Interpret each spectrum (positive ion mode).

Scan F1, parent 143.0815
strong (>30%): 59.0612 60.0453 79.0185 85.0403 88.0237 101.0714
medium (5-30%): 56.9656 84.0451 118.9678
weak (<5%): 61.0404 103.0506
C6H11N2O2+; most likely C6H10N2O2 as [M+H]+. No structure assigned. tR 926 s.
Annotated peaks: 101.0714 C4H9N2O+ | 85.0403 C3H5N2O+ | 84.0451 C4H6NO+ | 79.0185 C5H3O+ | 60.0453 C2H6NO+ | 59.0612 C2H7N2+
Ranked candidates for C6H10N2O2 [M+H]+: CC(=O)N=C(C)NC(C)=O (in silico) 0.10 | none of these 0.90

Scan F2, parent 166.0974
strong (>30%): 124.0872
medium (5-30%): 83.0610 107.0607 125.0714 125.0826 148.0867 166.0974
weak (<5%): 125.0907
C8H12N3O+; most likely C8H11N3O as [M+H]+. No structure assigned. tR 929 s.
Annotated peaks: 166.0974 C8H12N3O+ (precursor) | 148.0867 C8H10N3+ | 125.0714 C6H9N2O+ | 124.0872 C6H10N3+ | 107.0607 C6H7N2+ | 83.0610 C4H7N2+
Ranked candidates for C8H11N3O [M+H]+: N-(2,5-dimethylpyrimidin-4-yl)acetamide, CC(=O)Nc1nc(C)ncc1C (in silico) 0.09 | CC(=O)Nc1cnc(C)nc1C (in silico) 0.04 | CC(=O)Nc1nc(C)cnc1C (in silico) 0.04 | none of these 0.83

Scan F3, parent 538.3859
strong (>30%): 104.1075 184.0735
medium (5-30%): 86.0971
LPC 19:0, C27H56NO7P, [M+H]+; lysophosphatidylcholine by its class-specific fragments. tR 932 s.
Annotated peaks: 184.0735 C5H15NO4P+ | 104.1075 C5H14NO+ | 86.0971 C5H12N+

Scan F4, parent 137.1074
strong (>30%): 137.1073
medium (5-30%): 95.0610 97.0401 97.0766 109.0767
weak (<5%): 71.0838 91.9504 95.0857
C8H13N2+; most likely C8H12N2 as [M+H]+. No structure assigned. tR 935 s.
Annotated peaks: 137.1073 C8H13N2+ (precursor) | 109.0767 C6H9N2+ | 97.0766 C5H9N2+ | 95.0857 C7H11+ | 95.0610 C5H7N2+
Ranked candidates for C8H12N2 [M+H]+: 3,5-dimethyl-1-prop-2-enylpyrazole, C=CCn1nc(C)cc1C 0.17 | 2-ethyl-1-prop-2-enylimidazole, C=CCn1ccnc1CC 0.04 | 1-[(Z)-prop-1-enyl]-2,3-dihydropyridin-6-imine, CC=CN1CCC=CC1=N 0.04 | none of these 0.75

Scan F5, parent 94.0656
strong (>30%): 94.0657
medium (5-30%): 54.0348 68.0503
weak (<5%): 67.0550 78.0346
C6H8N+; most likely C6H7N as [M+H]+. No structure assigned. tR 942 s.
Annotated peaks: 94.0657 C6H8N+ (precursor) | 78.0346 C5H4N+ | 68.0503 C4H6N+ | 67.0550 C5H7+ | 54.0348 C3H4N+
Ranked candidates for C6H7N [M+H]+: cyclohex-2-yn-1-imine, N=C1C#CCCC1 0.06 | N-ethenylbuta-1,2,3-trien-1-amine, C=C=C=CNC=C 0.04 | none of these 0.90

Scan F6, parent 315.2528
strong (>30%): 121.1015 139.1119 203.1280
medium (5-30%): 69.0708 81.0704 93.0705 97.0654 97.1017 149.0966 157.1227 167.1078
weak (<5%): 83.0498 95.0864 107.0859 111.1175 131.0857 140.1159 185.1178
[M+H]+, C18H34O4, CCCCOC(=O)CCCCCCCCC(=O)OCCCC, Dibutyl sebacate [level 2]. tR 961 s.
Annotated peaks: 203.1280 C10H19O4+ | 185.1178 C10H17O3+ | 167.1078 C10H15O2+ | 157.1227 C9H17O2+ (*CCCCC(=O)OCCCC) | 149.0966 C10H13O+ | 139.1119 C9H15O+ | 131.0857 C10H11+ | 121.1015 C9H13+ | 111.1175 C8H15+ | 107.0859 C8H11+ | 97.1017 C7H13+ | 97.0654 C6H9O+ | 95.0864 C7H11+ | 93.0705 C7H9+ | 83.0498 C5H7O+ | 81.0704 C6H9+ | 69.0708 C5H9+

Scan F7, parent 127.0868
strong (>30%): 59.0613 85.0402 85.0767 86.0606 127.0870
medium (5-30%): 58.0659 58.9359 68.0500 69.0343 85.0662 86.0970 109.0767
Composition C6H11N2O+; not identified further. tR 961 s.
Annotated peaks: 127.0870 C6H11N2O+ (precursor) | 109.0767 C6H9N2+ | 86.0606 C4H8NO+ | 85.0767 C4H9N2+ | 85.0662 C5H9O+ | 85.0402 C3H5N2O+ | 69.0343 C4H5O+ | 68.0500 C4H6N+ | 59.0613 C2H7N2+ | 58.0659 C3H8N+

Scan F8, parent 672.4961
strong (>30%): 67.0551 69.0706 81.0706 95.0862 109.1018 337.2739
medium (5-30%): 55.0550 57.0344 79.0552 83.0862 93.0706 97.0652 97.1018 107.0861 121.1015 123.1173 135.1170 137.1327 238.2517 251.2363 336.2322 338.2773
Composition C37H71NO7P+; not identified further. Class: Glycerophospholipids. tR 968 s.
Annotated peaks: 337.2739 C21H37O3+ | 251.2363 C17H31O+ | 137.1327 C10H17+ | 135.1170 C10H15+ | 123.1173 C9H15+ | 121.1015 C9H13+ | 109.1018 C8H13+ | 107.0861 C8H11+ | 97.1018 C7H13+ | 97.0652 C6H9O+ | 95.0862 C7H11+ | 93.0706 C7H9+ | 83.0862 C6H11+ | 81.0706 C6H9+ | 79.0552 C6H7+ | 69.0706 C5H9+ | 67.0551 C5H7+ | 57.0344 C3H5O+ | 55.0550 C4H7+

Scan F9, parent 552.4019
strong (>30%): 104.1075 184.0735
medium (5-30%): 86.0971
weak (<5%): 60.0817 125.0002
LPC 20:0, C28H58NO7P, [M+H]+; lysophosphatidylcholine by its class-specific fragments. tR 976 s.
Annotated peaks: 184.0735 C5H15NO4P+ | 104.1075 C5H14NO+ | 86.0971 C5H12N+

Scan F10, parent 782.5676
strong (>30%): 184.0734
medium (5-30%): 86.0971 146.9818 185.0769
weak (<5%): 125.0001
Composition C42H82NNaO8P+; not identified further. Class: Glycerophospholipids. tR 980 s.
Annotated peaks: 146.9818 C2H5NaO4P+ | 86.0971 C5H12N+

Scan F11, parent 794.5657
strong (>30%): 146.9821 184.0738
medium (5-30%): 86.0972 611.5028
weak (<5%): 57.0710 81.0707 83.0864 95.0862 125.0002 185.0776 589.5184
Tentative composition C45H81NO8P+. tR 993 s.
Annotated peaks: 589.5184 C38H69O4+ | 184.0738 C5H15NO4P+ | 95.0862 C7H11+ | 86.0972 C5H12N+

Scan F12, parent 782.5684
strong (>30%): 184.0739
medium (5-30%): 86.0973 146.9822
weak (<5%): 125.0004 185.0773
Composition C42H82NNaO8P+; not identified further. Class: Glycerophospholipids. tR 1001 s.
Annotated peaks: 146.9822 C2H5NaO4P+ | 86.0973 C5H12N+

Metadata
Organism or sample type: Equus caballus
Method: dd-MS2 acquisition
Material: blood plasma
Health: equine metabolic syndrome (EMS treated group)
Project: Metabolomics Workbench ST000244 - GNPS - Metabolomic Diagnosis in Horse
